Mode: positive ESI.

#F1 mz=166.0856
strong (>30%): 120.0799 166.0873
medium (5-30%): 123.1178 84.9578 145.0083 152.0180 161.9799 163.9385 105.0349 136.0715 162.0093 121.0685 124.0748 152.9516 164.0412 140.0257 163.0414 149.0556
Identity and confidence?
Ion C9H12NO2+, likely [M+H]+ of C9H11NO2; structure open. Confidence 0.92. RT = 0.8 min.
Possible structures for C9H11NO2 [M+H]+ (probability): Phenylalanine, NC(Cc1ccccc1)C(=O)O (22%); 2,3,5,6-tetrahydro-1H-indole-2-carboxylic acid, O=C(O)C1CC2=CCCC=C2N1 (4%); something else (74%)

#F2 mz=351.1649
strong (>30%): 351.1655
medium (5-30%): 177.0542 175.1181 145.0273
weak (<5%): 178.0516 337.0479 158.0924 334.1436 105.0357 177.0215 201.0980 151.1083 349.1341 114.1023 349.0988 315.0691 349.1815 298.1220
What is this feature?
Ion C16H23N4O5+, likely [M+H]+ of C16H22N4O5; structure open. Confidence 0.90. RT = 1.4 min.
Possible structures for C16H22N4O5 [M+H]+ (probability): COc1cc(C=CC(=O)NC(CCCNC(=N)N)C(=O)O)ccc1O (in silico) (20%); COc1ccc(C=CC(=O)NC(CCCN=C(N)N)C(=O)O)cc1O (6%); something else (74%)

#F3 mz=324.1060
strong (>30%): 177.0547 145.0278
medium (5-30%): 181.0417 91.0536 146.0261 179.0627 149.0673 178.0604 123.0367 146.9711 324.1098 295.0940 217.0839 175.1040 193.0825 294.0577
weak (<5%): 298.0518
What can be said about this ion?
Ion C15H18NO7+, likely [M+H]+ of C15H17NO7; structure open. Confidence 0.91. RT = 1.9 min.
Possible structures for C15H17NO7 [M+H]+ (probability): COc1cc(C=CC(=O)NC(CCC(=O)O)C(=O)O)ccc1O (46%); something else (54%)

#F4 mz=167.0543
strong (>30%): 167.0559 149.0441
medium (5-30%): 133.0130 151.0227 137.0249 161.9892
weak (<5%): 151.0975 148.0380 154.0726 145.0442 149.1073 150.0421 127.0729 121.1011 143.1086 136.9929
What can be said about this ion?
Composition C5H11O6+; not identified further. Confidence 0.91. RT = 2.4 min

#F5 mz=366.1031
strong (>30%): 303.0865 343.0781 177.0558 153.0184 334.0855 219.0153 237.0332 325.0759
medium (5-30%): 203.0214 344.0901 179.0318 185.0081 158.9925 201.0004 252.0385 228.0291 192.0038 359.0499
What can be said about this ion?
No annotation. RT = 2.7 min

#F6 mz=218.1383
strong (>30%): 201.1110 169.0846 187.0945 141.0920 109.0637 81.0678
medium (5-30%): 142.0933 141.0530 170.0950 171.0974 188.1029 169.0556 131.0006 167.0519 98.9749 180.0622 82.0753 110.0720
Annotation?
Ion C10H20NO4+, likely [M+NH4]+ of C10H16O4; structure open. Confidence 0.95. RT = 4.5 min.
Possible structures for C10H16O4 [M+NH4]+ (probability): dimethyl cyclohexane-1,1-dicarboxylate, COC(=O)C1(C(=O)OC)CCCCC1 (10%); dimethyl cyclohexanedicarboxylate, COC(=O)C1CCC(C(=O)OC)CC1 (4%); something else (86%)

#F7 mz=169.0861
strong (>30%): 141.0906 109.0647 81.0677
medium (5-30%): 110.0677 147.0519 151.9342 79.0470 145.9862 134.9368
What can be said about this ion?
Composition C9H13O3+; not identified further. Confidence 1.00. RT = 4.5 min

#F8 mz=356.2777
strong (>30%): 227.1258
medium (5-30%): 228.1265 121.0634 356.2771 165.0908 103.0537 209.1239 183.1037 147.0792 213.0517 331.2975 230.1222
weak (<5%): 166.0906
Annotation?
Ion C20H38NO4+, likely [M+NH4]+ of C20H34O4; structure open. Class: Benzene and substituted derivatives. Confidence 0.94. RT = 7.5 min.
Possible structures for C20H34O4 [M+NH4]+ (probability): CC(C)(C)CC(C)(C)c1ccc(OCCOCCOCCO)cc1 (54%); something else (46%)

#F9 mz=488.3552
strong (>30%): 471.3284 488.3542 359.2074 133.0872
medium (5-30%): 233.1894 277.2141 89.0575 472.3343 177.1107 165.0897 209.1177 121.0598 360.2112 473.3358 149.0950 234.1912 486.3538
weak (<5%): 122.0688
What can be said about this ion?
Composition C26H50NO7+; not identified further. Class: Benzene and substituted derivatives. Confidence 0.99. RT = 11.4 min

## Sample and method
Organism: Citrus sinensis
Mass spectrometer: maXis 4G
Study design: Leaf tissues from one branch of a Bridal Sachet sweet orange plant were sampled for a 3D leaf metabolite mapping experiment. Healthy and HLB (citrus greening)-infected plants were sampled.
Material: leaf
Extract: ethanol (100%)
Data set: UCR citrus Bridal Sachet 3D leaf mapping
Keywords: citrus, orange, HLB, greening, leaf
